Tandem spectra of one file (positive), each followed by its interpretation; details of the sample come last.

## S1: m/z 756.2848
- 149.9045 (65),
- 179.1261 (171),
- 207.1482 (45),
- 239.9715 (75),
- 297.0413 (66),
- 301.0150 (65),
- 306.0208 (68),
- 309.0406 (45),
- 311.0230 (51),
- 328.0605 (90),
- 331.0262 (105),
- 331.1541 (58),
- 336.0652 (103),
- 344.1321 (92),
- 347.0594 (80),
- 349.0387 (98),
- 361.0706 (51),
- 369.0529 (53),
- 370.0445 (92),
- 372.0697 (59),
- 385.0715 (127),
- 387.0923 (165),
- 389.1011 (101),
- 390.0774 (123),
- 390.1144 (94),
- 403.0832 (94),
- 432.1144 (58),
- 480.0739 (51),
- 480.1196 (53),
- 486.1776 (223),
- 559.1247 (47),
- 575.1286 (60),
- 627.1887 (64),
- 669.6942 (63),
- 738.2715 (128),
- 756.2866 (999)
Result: No annotation. It comes off at 749 s.

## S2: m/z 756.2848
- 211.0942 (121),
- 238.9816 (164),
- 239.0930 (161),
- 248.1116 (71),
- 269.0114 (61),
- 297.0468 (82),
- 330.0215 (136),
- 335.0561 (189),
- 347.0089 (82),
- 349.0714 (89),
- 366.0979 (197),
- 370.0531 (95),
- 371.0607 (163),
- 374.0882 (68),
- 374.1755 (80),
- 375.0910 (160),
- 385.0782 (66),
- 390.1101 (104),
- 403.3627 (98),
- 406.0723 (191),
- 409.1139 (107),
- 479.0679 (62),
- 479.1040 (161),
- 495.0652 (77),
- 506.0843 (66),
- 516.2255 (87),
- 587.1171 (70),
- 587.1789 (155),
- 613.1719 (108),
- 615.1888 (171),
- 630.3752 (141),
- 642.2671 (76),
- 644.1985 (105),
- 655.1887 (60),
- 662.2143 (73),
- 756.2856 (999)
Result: Not annotated. It comes off at 757 s.

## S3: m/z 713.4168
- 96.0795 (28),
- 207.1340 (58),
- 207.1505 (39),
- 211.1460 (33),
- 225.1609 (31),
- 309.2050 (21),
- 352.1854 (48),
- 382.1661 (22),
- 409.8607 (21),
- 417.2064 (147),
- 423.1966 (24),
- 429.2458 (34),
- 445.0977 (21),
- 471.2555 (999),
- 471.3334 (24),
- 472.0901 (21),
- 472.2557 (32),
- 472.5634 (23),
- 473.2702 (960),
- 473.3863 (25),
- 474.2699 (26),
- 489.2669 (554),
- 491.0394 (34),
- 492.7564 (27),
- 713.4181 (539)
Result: Unassigned. It comes off at 859 s.

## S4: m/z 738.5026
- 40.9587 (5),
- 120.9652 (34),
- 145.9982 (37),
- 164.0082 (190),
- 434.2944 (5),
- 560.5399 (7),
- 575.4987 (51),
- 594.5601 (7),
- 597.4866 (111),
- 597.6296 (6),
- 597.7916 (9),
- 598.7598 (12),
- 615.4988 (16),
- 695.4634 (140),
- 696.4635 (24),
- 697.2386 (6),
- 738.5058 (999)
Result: C39H74NNaO8P+; most likely C39H74NO8P as [M+Na]+. No structure assigned. Likely class: Glycerophospholipids. It comes off at 908 s.
Peak formulas, by exact mass: 738.5058 precursor | 695.4634 C37H69NaO8P+ (loss of C2H5N) | 575.4987 C35H68NaO4+ | 164.0082 C2H8NNaO4P+ | 145.9982 C2H6NNaO3P+

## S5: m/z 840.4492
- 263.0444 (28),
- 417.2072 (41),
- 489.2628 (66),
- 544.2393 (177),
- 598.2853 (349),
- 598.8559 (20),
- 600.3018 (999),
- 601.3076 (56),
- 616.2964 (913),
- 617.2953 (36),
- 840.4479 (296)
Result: Unassigned. It comes off at 925 s.

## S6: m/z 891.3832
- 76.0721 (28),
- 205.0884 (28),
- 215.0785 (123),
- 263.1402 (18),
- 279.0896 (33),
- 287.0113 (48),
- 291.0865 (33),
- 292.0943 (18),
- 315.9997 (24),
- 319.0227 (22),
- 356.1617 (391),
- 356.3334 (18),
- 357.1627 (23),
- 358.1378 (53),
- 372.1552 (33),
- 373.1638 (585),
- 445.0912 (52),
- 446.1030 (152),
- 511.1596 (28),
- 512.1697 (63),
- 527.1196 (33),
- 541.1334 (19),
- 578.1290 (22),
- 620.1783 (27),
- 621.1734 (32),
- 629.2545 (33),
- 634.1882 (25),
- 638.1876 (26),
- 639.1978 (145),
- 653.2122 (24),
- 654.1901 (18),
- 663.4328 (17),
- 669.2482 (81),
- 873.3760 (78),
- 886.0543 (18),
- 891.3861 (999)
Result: Not annotated. It comes off at 928 s.

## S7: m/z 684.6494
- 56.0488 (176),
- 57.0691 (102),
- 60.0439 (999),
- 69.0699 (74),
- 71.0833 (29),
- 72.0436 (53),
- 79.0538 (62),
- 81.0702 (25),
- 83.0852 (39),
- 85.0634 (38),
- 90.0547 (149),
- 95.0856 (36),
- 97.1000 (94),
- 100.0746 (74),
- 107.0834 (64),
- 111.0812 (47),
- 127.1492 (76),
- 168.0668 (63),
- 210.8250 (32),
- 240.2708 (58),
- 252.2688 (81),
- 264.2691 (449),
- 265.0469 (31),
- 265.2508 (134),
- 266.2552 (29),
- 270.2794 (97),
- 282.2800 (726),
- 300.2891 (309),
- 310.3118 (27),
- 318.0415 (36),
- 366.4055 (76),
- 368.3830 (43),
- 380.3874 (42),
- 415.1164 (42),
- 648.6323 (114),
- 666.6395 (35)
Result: C42H86NO5+; most likely C42H85NO5 as [M+H]+. No structure assigned. Likely class: Sphingolipids. It comes off at 982 s.
Peak formulas, by exact mass: 380.3874 C25H50NO+ | 300.2891 C18H38NO2+ | 270.2794 C17H36NO+ | 265.2508 C18H33O+ | 264.2691 C18H34N+ | 252.2688 C17H34N+ | 100.0746 C5H10NO+ | 97.1000 C7H13+ | 90.0547 C3H8NO2+ | 79.0538 C6H7+ | 72.0436 C3H6NO+ | 69.0699 C5H9+ | 60.0439 C2H6NO+ | 57.0691 C4H9+ | 56.0488 C3H6N+

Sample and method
Sample origin: Aspergillus section Flavi
Acquired on: Agilent Quadrupole Time-of-Flight LC/MS
Study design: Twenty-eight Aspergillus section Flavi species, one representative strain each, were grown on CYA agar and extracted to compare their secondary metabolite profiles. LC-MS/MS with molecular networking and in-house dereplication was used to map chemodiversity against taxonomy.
Run details: extract: isopropanol:ethyl acetate (1:3) with 1% formic acid; time: 7 days; medium: Czapek yeast agar (CYA); material: agar culture plugs
Data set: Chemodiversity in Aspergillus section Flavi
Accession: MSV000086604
